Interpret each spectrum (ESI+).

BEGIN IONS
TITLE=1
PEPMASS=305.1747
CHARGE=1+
81.0705 36 C6H9+
91.0547 34 C7H7+
93.0704 39 C7H9+
95.0497 31 C6H7O+
95.0860 41 C7H11+
105.0702 37 C8H9+
107.0858 40 C8H11+
109.0651 33 C7H9O+
109.1015 35 C8H13+
119.0859 37 C9H11+
145.1012 34 C11H13+
269.1540 33 C18H21O2+ (loss of 2 H2O)
287.1644 62 C18H23O3+ (loss of H2O)
305.1739 100 C18H25O4+ (precursor)
END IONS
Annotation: Ion formula C18H25O4+; adduct and structure open. Confidence 1.00. RT 7.1 min.

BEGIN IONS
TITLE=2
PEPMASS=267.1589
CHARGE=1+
107.0859 36 C8H11+
109.0651 57 C7H9O+
119.0858 26 C9H11+
121.1014 37 C9H13+
123.0807 74 C8H11O+
125.0963 29 C8H13O+
151.0754 66 C9H11O2+
169.0860 75 C9H13O3+ (loss of C6H10O)
189.1274 56 C13H17O+ (loss of C2H6O3)
193.0859 41 C11H13O3+ (loss of C4H10O)
203.1432 28 C14H19O+ (loss of CH2O2 + H2O)
231.1379 34 C15H19O2+ (loss of 2 H2O)
249.1484 80 C15H21O3+ (loss of H2O)
267.1593 100 C15H23O4+ (precursor)
END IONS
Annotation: Ion formula C15H23O4+; adduct and structure open. Confidence 1.00. RT 6.9 min.

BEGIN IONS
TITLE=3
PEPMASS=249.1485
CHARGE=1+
95.0496 18 C6H7O+
113.0600 100 C6H9O2+
119.0857 4
121.1014 4
137.0961 10 C9H13O+
145.1011 3
149.0961 65 C10H13O+
167.1067 4 C10H15O2+ (loss of C5H6O)
187.1117 6 C13H15O+ (loss of C2H6O2)
189.1274 21 C13H17O+ (loss of C2H4O2)
203.1430 5 C14H19O+ (loss of CH2O2)
213.1273 11 C15H17O+ (loss of 2 H2O)
231.1377 11 C15H19O2+ (loss of H2O)
249.1481 20 C15H21O3+ (precursor)
END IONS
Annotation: Ion formula C15H21O3+; adduct and structure open. Confidence 1.00. RT 6.8 min.

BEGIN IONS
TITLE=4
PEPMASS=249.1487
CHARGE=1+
109.0288 23 C6H5O2+
113.0600 13 C6H9O2+
119.0858 15 C9H11+
121.1015 14 C9H13+
137.0962 17 C9H13O+
145.1013 13 C11H13+
147.0805 14 C10H11O+
149.0963 16 C10H13O+
189.1275 43 C13H17O+ (loss of C2H4O2)
203.1429 23 C14H19O+ (loss of CH2O2)
207.1379 33 C13H19O2+ (loss of C2H2O)
213.1275 30 C15H17O+ (loss of 2 H2O)
231.1379 60 C15H19O2+ (loss of H2O)
249.1483 100 C15H21O3+ (precursor)
END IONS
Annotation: Ion formula C15H21O3+; adduct and structure open. Confidence 1.00. RT 7.0 min.

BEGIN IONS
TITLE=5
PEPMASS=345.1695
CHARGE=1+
177.0546 14 C10H9O3+
205.1222 17 C13H17O2+
219.1015 60 C13H15O3+
231.1015 17 C14H15O3+
231.1379 15 C15H19O2+
233.1170 25 C14H17O3+
243.1379 16 C16H19O2+
257.1534 19 C17H21O2+ (loss of C3H4O3)
259.1328 62 C16H19O3+ (loss of C4H6O2)
261.1120 57 C15H17O4+ (loss of C5H8O)
285.1483 47 C18H21O3+ (loss of C2H4O2)
287.1275 100 C17H19O4+ (loss of C3H6O)
303.1588 38 C18H23O4+ (loss of C2H2O)
345.1686 34 C20H25O5+ (precursor)
END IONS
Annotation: Ion formula C20H25O5+; adduct and structure open. Confidence 1.00. RT 7.0 min.

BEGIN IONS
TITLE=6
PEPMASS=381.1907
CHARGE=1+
107.0859 17 C8H11+
191.0703 27 C11H11O3+
233.1173 13 C14H17O3+
245.1168 14 C15H17O3+
259.1328 20 C16H19O3+
261.1489 16 C16H21O3+
285.1481 14 C18H21O3+ (loss of C2H8O4)
287.1278 47 C17H19O4+ (loss of C3H10O3)
299.1642 13 C19H23O3+ (loss of CH6O4)
303.1590 88 C18H23O4+ (loss of C2H6O3)
317.1749 11 C19H25O4+ (loss of CH2O2 + H2O)
345.1695 100 C20H25O5+ (loss of 2 H2O)
363.1795 46 C20H27O6+ (loss of H2O)
381.1881 28 C20H29O7+ (precursor)
END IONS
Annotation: Likely formula C20H28O7 ([M+H]+, ion C20H29O7+). Confidence 0.95. RT 6.7 min.

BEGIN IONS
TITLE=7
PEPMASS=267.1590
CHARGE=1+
107.0859 42 C8H11+
109.1015 22 C8H13+
121.1014 17 C9H13+
125.0963 33 C8H13O+
147.1169 26 C11H15+
151.0754 82 C9H11O2+
189.1274 61 C13H17O+ (loss of C2H6O3)
193.0861 42 C11H13O3+ (loss of C4H10O)
203.1432 18 C14H19O+ (loss of CH2O2 + H2O)
207.1380 21 C13H19O2+ (loss of C2H4O2)
211.0964 24 C11H15O4+ (loss of C4H8)
231.1379 27 C15H19O2+ (loss of 2 H2O)
249.1485 77 C15H21O3+ (loss of H2O)
267.1588 100 C15H23O4+ (precursor)
END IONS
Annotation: Ion formula C15H23O4+; adduct and structure open. Confidence 1.00. RT 6.8 min.

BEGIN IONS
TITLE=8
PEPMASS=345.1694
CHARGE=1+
177.0547 14 C10H9O3+
205.1224 16 C13H17O2+
219.1015 63 C13H15O3+
231.1015 18 C14H15O3+
231.1379 14 C15H19O2+
233.1172 26 C14H17O3+
243.1378 15 C16H19O2+
257.1534 17 C17H21O2+ (loss of C3H4O3)
259.1329 64 C16H19O3+ (loss of C4H6O2)
261.1121 60 C15H17O4+ (loss of C5H8O)
285.1484 44 C18H21O3+ (loss of C2H4O2)
287.1277 100 C17H19O4+ (loss of C3H6O)
303.1589 38 C18H23O4+ (loss of C2H2O)
345.1691 28 C20H25O5+ (precursor)
END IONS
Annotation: Ion formula C20H25O5+; adduct and structure open. Confidence 1.00. RT 6.9 min.

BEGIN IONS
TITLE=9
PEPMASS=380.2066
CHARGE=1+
219.1014 32 C13H15O3+
231.1013 11 C14H15O3+
231.1378 7 C15H19O2+
233.1170 13 C14H17O3+
243.1378 9 C16H19O2+
257.1534 10 C17H21O2+
259.1328 36 C16H19O3+
261.1119 45 C15H17O4+
267.1376 7 C18H19O2+
285.1483 37 C18H21O3+ (loss of C2H9NO3)
287.1275 93 C17H19O4+ (loss of C3H11NO2)
303.1588 45 C18H23O4+ (loss of C2H7NO2)
327.1587 9 C20H23O4+ (loss of 2 H2O + NH3)
345.1695 100 C20H25O5+ (loss of H2O + NH3)
END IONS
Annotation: Likely formula C20H26O6 ([M+NH4]+, ion C20H30NO6+). Confidence 0.99. RT 6.9 min.

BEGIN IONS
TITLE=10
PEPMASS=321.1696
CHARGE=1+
91.0548 10 C7H7+
93.0704 11 C7H9+
95.0861 9 C7H11+
105.0703 11 C8H9+
109.0651 13 C7H9O+
119.0858 11 C9H11+
121.0650 18 C8H9O+
145.1011 9 C11H13+
245.1172 17 C15H17O3+ (loss of C3H8O2)
257.1534 11 C17H21O2+ (loss of CH2O2 + H2O)
275.1634 9
285.1481 12 C18H21O3+ (loss of 2 H2O)
303.1585 28 C18H23O4+ (loss of H2O)
321.1677 100 C18H25O5+ (precursor)
END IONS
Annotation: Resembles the [M+H-H2O]+ spectrum of artemisinin (CC1CCC2C(C)C(=O)OC3OC4(C)CCC1C32OO4, m/z 265.1434); the precursor differs by +C3H4O. Ion formula C18H25O5+. Treat the relationship as a lead only. RT 7.0 min.

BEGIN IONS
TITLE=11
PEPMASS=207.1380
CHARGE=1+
85.0290 21 C4H5O2+
105.0702 27 C8H9+
107.0858 16 C8H11+
119.0857 34 C9H11+ (loss of C4H8O2)
121.1013 22 C9H13+ (loss of C4H6O2)
131.0856 15 C10H11+ (loss of C3H8O2)
145.1012 18 C11H13+ (loss of C2H6O2)
147.0804 20 C10H11O+ (loss of C3H8O)
147.1168 62 C11H15+ (loss of C2H4O2)
156.0934 19 C12H12+•
163.1117 15 C11H15O+ (loss of C2H4O)
171.1168 14 C13H15+ (loss of 2 H2O)
189.1273 64 C13H17O+ (loss of H2O)
207.1378 100 C13H19O2+ (precursor)
END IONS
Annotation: Ion formula C13H19O2+; adduct and structure open. Confidence 1.00. RT 7.1 min.

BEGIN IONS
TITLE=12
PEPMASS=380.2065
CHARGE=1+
205.1222 7 C13H17O2+
219.1014 30 C13H15O3+
231.1015 12 C14H15O3+
233.1170 13 C14H17O3+
243.1378 9 C16H19O2+
257.1534 10 C17H21O2+
259.1327 35 C16H19O3+
261.1119 45 C15H17O4+
267.1376 7 C18H19O2+
285.1482 36 C18H21O3+ (loss of C2H9NO3)
287.1274 90 C17H19O4+ (loss of C3H11NO2)
303.1588 44 C18H23O4+ (loss of C2H7NO2)
327.1585 10 C20H23O4+ (loss of 2 H2O + NH3)
345.1694 100 C20H25O5+ (loss of H2O + NH3)
END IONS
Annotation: Likely formula C20H26O6 ([M+NH4]+, ion C20H30NO6+). Confidence 0.99. RT 6.8 min.

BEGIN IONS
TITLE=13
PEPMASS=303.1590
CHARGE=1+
93.0704 13 C7H9+
95.0497 14 C6H7O+
104.1074 21
105.0703 13 C8H9+
119.0858 14 C9H11+
145.1013 13 C11H13+
159.1169 18 C12H15+
171.0805 22 C12H11O+
184.0735 14 C9H12O4+•
231.1015 54 C14H15O3+ (loss of C4H8O)
243.1379 24 C16H19O2+ (loss of C2H4O2)
257.1534 20 C17H21O2+ (loss of CH2O2)
285.1491 36 C18H21O3+ (loss of H2O)
303.1591 100 C18H23O4+ (precursor)
END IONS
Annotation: Ion formula C18H23O4+; adduct and structure open. Confidence 1.00. RT 6.9 min.

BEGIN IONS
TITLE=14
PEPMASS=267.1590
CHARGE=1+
107.0859 80 C8H11+
109.1015 68 C8H13+
121.1014 36 C9H13+
125.0963 61 C8H13O+
147.1169 55 C11H15+
151.0754 56 C9H11O2+
161.1324 29 C12H17+
189.1274 99 C13H17O+ (loss of C2H6O3)
193.0863 31 C11H13O3+ (loss of C4H10O)
203.1430 35 C14H19O+ (loss of CH2O2 + H2O)
207.1378 41 C13H19O2+ (loss of C2H4O2)
231.1379 49 C15H19O2+ (loss of 2 H2O)
249.1485 100 C15H21O3+ (loss of H2O)
267.1587 91 C15H23O4+ (precursor)
END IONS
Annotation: Ion formula C15H23O4+; adduct and structure open. Confidence 1.00. RT 6.7 min.

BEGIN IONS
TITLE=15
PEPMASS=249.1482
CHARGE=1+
95.0497 19 C6H7O+
113.0600 100 C6H9O2+
119.0858 5 C9H11+
121.1014 5 C9H13+
137.0962 11 C9H13O+
145.1012 6 C11H13+
147.0805 5 C10H11O+
149.0962 64 C10H13O+
187.1118 5 C13H15O+ (loss of C2H6O2)
189.1274 25 C13H17O+ (loss of C2H4O2)
203.1429 7 C14H19O+ (loss of CH2O2)
213.1274 15 C15H17O+ (loss of 2 H2O)
231.1378 18 C15H19O2+ (loss of H2O)
249.1482 30 C15H21O3+ (precursor)
END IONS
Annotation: Ion formula C15H21O3+; adduct and structure open. Confidence 1.00. RT 6.9 min.

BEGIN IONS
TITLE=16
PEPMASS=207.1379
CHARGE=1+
105.0703 29 C8H9+
109.0651 29 C7H9O+ (loss of C6H10O)
119.0858 39 C9H11+ (loss of C4H8O2)
121.1014 23 C9H13+ (loss of C4H6O2)
123.0807 29 C8H11O+ (loss of C5H8O)
135.0805 34 C9H11O+ (loss of C4H8O)
147.0804 27 C10H11O+ (loss of C3H8O)
147.1169 29 C11H15+ (loss of C2H4O2)
149.0962 100 C10H13O+ (loss of C3H6O)
161.0961 31 C11H13O+ (loss of C2H6O)
161.1325 26 C12H17+ (loss of CH2O2)
165.1274 79 C11H17O+ (loss of C2H2O)
189.1274 67 C13H17O+ (loss of H2O)
207.1377 86 C13H19O2+ (precursor)
END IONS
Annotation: Ion formula C13H19O2+; adduct and structure open. Confidence 1.00. RT 6.9 min.

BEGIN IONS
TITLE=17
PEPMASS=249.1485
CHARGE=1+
95.0496 25 C6H7O+
113.0600 100 C6H9O2+
119.0858 10 C9H11+
137.0962 13 C9H13O+
147.0806 9 C10H11O+
149.0962 79 C10H13O+
185.1326 9 C14H17+ (loss of CH2O2 + H2O)
187.1118 18 C13H15O+ (loss of C2H6O2)
189.1275 32 C13H17O+ (loss of C2H4O2)
195.1170 9 C15H15+ (loss of 3 H2O)
203.1431 9 C14H19O+ (loss of CH2O2)
213.1274 38 C15H17O+ (loss of 2 H2O)
231.1379 35 C15H19O2+ (loss of H2O)
249.1478 58 C15H21O3+ (precursor)
END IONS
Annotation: Ion formula C15H21O3+; adduct and structure open. Confidence 1.00. RT 6.7 min.

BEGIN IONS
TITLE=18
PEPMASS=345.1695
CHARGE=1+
177.0547 16 C10H9O3+
205.1223 17 C13H17O2+
219.1015 66 C13H15O3+
231.1015 20 C14H15O3+
231.1379 16 C15H19O2+
233.1171 27 C14H17O3+
243.1379 18 C16H19O2+
257.1534 17 C17H21O2+ (loss of C3H4O3)
259.1329 62 C16H19O3+ (loss of C4H6O2)
261.1121 55 C15H17O4+ (loss of C5H8O)
285.1485 48 C18H21O3+ (loss of C2H4O2)
287.1277 100 C17H19O4+ (loss of C3H6O)
303.1590 34 C18H23O4+ (loss of C2H2O)
345.1685 53 C20H25O5+ (precursor)
END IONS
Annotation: Ion formula C20H25O5+; adduct and structure open. Confidence 1.00. RT 6.8 min.

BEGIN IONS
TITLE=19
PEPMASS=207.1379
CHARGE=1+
105.0703 31 C8H9+
109.0651 36 C7H9O+ (loss of C6H10O)
119.0858 38 C9H11+ (loss of C4H8O2)
121.1014 30 C9H13+ (loss of C4H6O2)
123.0807 31 C8H11O+ (loss of C5H8O)
133.1013 23 C10H13+ (loss of C3H6O2)
147.0805 30 C10H11O+ (loss of C3H8O)
147.1169 33 C11H15+ (loss of C2H4O2)
149.0962 99 C10H13O+ (loss of C3H6O)
161.0962 42 C11H13O+ (loss of C2H6O)
161.1325 31 C12H17+ (loss of CH2O2)
165.1274 29 C11H17O+ (loss of C2H2O)
189.1274 78 C13H17O+ (loss of H2O)
207.1378 100 C13H19O2+ (precursor)
END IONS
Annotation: Ion formula C13H19O2+; adduct and structure open. Confidence 1.00. RT 6.8 min.

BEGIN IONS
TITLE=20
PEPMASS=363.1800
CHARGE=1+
191.0702 26 C11H11O3+
219.1014 42 C13H15O3+
233.1171 18 C14H17O3+
257.1534 23 C17H21O2+
259.1328 38 C16H19O3+
261.1120 41 C15H17O4+
261.1482 19 C16H21O3+
285.1483 44 C18H21O3+ (loss of C2H6O3)
287.1276 77 C17H19O4+ (loss of C3H8O2)
299.1640 67 C19H23O3+ (loss of CH2O2 + H2O)
303.1589 100 C18H23O4+ (loss of C2H4O2)
327.1588 54 C20H23O4+ (loss of 2 H2O)
345.1695 100 C20H25O5+ (loss of H2O)
363.1784 33 C20H27O6+ (precursor)
END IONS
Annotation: Ion formula C20H27O6+; adduct and structure open. Confidence 1.00. RT 7.1 min.

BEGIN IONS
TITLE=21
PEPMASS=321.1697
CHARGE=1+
81.0705 11 C6H9+
93.0705 11 C7H9+
95.0860 11 C7H11+
105.0703 12 C8H9+
109.0652 13 C7H9O+
135.0806 12 C9H11O+
157.1011 11
159.0805 12 C11H11O+
257.1541 13 C17H21O2+ (loss of CH2O2 + H2O)
261.1482 11 C16H21O3+ (loss of C2H4O2)
275.1645 12 C17H23O3+ (loss of CH2O2)
285.1490 16 C18H21O3+ (loss of 2 H2O)
303.1592 29 C18H23O4+ (loss of H2O)
321.1687 100 C18H25O5+ (precursor)
END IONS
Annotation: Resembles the [M+H-H2O]+ spectrum of artemisinin (CC1CCC2C(C)C(=O)OC3OC4(C)CCC1C32OO4, m/z 265.1434); the precursor differs by +C3H4O. That gives C18H25O5+. The formula is firmer than the structure. RT 6.7 min.

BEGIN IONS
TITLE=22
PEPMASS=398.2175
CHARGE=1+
149.0598 5 C9H9O2+
191.0702 13 C11H11O3+
219.1011 4 C13H15O3+
233.1167 5 C14H17O3+
245.1169 5
259.1328 8
261.1122 5
261.1483 9 C16H21O3+
285.1483 6 C18H21O3+
287.1277 24 C17H19O4+
303.1590 69 C18H23O4+ (loss of C2H9NO3)
327.1591 4 C20H23O4+ (loss of H9NO3)
345.1696 87 C20H25O5+ (loss of 2 H2O + NH3)
363.1801 100 C20H27O6+ (loss of H2O + NH3)
END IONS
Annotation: Likely formula C20H28O7 ([M+NH4]+, ion C20H32NO7+). Confidence 0.98. RT 6.7 min.

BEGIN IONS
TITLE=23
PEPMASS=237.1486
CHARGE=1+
107.0859 9 C8H11+
109.0652 13 C7H9O+
119.0858 10 C9H11+
121.1014 9 C9H13+
135.0806 10 C9H11O+
149.0962 10 C10H13O+ (loss of C4H8O2)
153.0547 33 C8H9O3+ (loss of C6H12)
159.1169 25 C12H15+ (loss of C2H6O3)
173.1326 9 C13H17+ (loss of CH2O2 + H2O)
177.1274 19 C12H17O+ (loss of C2H4O2)
179.1067 17 C11H15O2+ (loss of C3H6O)
205.1228 9 C13H17O2+ (loss of CH4O)
219.1377 22 C14H19O2+ (loss of H2O)
237.1484 100 C14H21O3+ (precursor)
END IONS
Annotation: Likely formula C14H20O3 ([M+H]+, ion C14H21O3+). Confidence 0.86. RT 6.8 min.

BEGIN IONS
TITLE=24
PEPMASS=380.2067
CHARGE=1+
219.1014 27 C13H15O3+
231.1013 11 C14H15O3+
231.1377 6 C15H19O2+
233.1170 11 C14H17O3+
243.1377 8 C16H19O2+
257.1533 9 C17H21O2+
259.1327 34 C16H19O3+
261.1119 42 C15H17O4+
267.1376 6 C18H19O2+
285.1483 35 C18H21O3+ (loss of C2H9NO3)
287.1274 88 C17H19O4+ (loss of C3H11NO2)
303.1587 42 C18H23O4+ (loss of C2H7NO2)
327.1588 10 C20H23O4+ (loss of 2 H2O + NH3)
345.1693 100 C20H25O5+ (loss of H2O + NH3)
END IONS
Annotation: Ion formula C20H30NO6+; adduct and structure open. Confidence 1.00. RT 7.0 min.

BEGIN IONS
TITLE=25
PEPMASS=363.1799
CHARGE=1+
205.1222 11 C13H17O2+
219.1014 48 C13H15O3+
231.1017 16 C14H15O3+
233.1170 20 C14H17O3+
243.1378 12 C16H19O2+
257.1534 14 C17H21O2+
259.1328 46 C16H19O3+
261.1120 53 C15H17O4+
285.1483 43 C18H21O3+ (loss of C2H6O3)
287.1275 100 C17H19O4+ (loss of C3H8O2)
299.1639 11 C19H23O3+ (loss of CH2O2 + H2O)
303.1589 46 C18H23O4+ (loss of C2H4O2)
327.1588 13 C20H23O4+ (loss of 2 H2O)
345.1694 49 C20H25O5+ (loss of H2O)
END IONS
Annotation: Likely formula C20H26O6 ([M+H]+, ion C20H27O6+). Confidence 0.97. RT 7.0 min.

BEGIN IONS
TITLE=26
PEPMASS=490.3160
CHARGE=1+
81.0341 2
81.0705 3
82.0657 2
91.0547 2
93.0704 5 C7H9+
109.0651 2
110.0967 96 C7H12N+
150.1277 3
416.3160 10 C26H42NO3+ (loss of C2H2O3)
444.3102 2
454.2946 3
462.3212 3
472.3057 38 C28H42NO5+ (loss of H2O)
490.3164 100 C28H44NO6+ (precursor)
END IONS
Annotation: Ion formula C28H44NO6+; adduct and structure open. Confidence 1.00. RT 7.0 min.

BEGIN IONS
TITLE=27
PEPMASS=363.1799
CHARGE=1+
149.0597 28 C9H9O2+
161.0961 20 C11H13O+
173.0962 20 C12H13O+
191.0703 42 C11H11O3+
259.1326 18 C16H19O3+
261.1493 19 C16H21O3+
281.1538 20 C19H21O2+ (loss of CH6O4)
285.1482 48 C18H21O3+ (loss of C2H6O3)
287.1276 33 C17H19O4+ (loss of C3H8O2)
299.1640 41 C19H23O3+ (loss of CH2O2 + H2O)
303.1589 83 C18H23O4+ (loss of C2H4O2)
327.1583 48 C20H23O4+ (loss of 2 H2O)
345.1693 100 C20H25O5+ (loss of H2O)
363.1794 96 C20H27O6+ (precursor)
END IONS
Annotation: Ion formula C20H27O6+; adduct and structure open. Confidence 1.00. RT 6.8 min.

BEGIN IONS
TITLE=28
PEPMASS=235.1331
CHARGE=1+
105.0703 11 C8H9+
107.0860 11 C8H11+
119.0858 14 C9H11+
123.0443 41 C7H7O2+
133.1012 11 C10H13+
147.0804 10 C10H11O+ (loss of C4H8O2)
161.0962 11 C11H13O+ (loss of C3H6O2)
161.1325 12 C12H17+ (loss of C2H2O3)
171.1168 11 C13H15+ (loss of CH2O2 + H2O)
175.1118 16 C12H15O+ (loss of C2H4O2)
189.1274 21 C13H17O+ (loss of CH2O2)
203.1066 61 C13H15O2+ (loss of CH4O)
217.1220 16 C14H17O2+ (loss of H2O)
235.1322 100 C14H19O3+ (precursor)
END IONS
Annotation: Ion formula C14H19O3+; adduct and structure open. Confidence 1.00. RT 6.8 min.

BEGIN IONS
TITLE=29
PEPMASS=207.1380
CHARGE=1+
105.0703 33 C8H9+
107.0859 37 C8H11+
119.0858 48 C9H11+ (loss of C4H8O2)
123.0807 28 C8H11O+ (loss of C5H8O)
135.0805 49 C9H11O+ (loss of C4H8O)
147.0805 29 C10H11O+ (loss of C3H8O)
147.1169 41 C11H15+ (loss of C2H4O2)
149.0962 93 C10H13O+ (loss of C3H6O)
161.0961 27 C11H13O+ (loss of C2H6O)
161.1325 33 C12H17+ (loss of CH2O2)
165.1274 60 C11H17O+ (loss of C2H2O)
171.1168 42 C13H15+ (loss of 2 H2O)
189.1274 73 C13H17O+ (loss of H2O)
207.1378 100 C13H19O2+ (precursor)
END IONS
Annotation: Ion formula C13H19O2+; adduct and structure open. Confidence 1.00. RT 7.0 min.

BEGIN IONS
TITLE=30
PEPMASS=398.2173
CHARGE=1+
191.0702 12 C11H11O3+
245.1166 6
259.1330 10
261.1481 9 C16H21O3+
285.1482 6 C18H21O3+
287.1277 27 C17H19O4+
299.1637 7 C19H23O3+ (loss of CH9NO4)
303.1590 68 C18H23O4+ (loss of C2H9NO3)
317.1743 8 C19H25O4+ (loss of CH7NO3)
327.1591 9 C20H23O4+ (loss of H9NO3)
345.1696 90 C20H25O5+ (loss of 2 H2O + NH3)
363.1802 100 C20H27O6+ (loss of H2O + NH3)
381.1926 6 C20H29O7+ (loss of NH3)
398.2138 6 C20H32NO7+ (precursor)
END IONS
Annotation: Likely formula C20H28O7 ([M+NH4]+, ion C20H32NO7+). Confidence 0.99. RT 6.8 min.

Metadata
Organism listed for the study: Lingulodinium
Mass spectrometer: Q Exactive
Sample metadata: setting: coastal pier, red tide bloom; method: positive mode; material: seawater dissolved organic matter (PPL extracted)
Title: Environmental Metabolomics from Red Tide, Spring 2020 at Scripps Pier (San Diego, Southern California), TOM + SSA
Tags: DOM, TOM, Environmental Metabolomics, Sea Spray Aerosols, Red Tide, Dinoflagelate
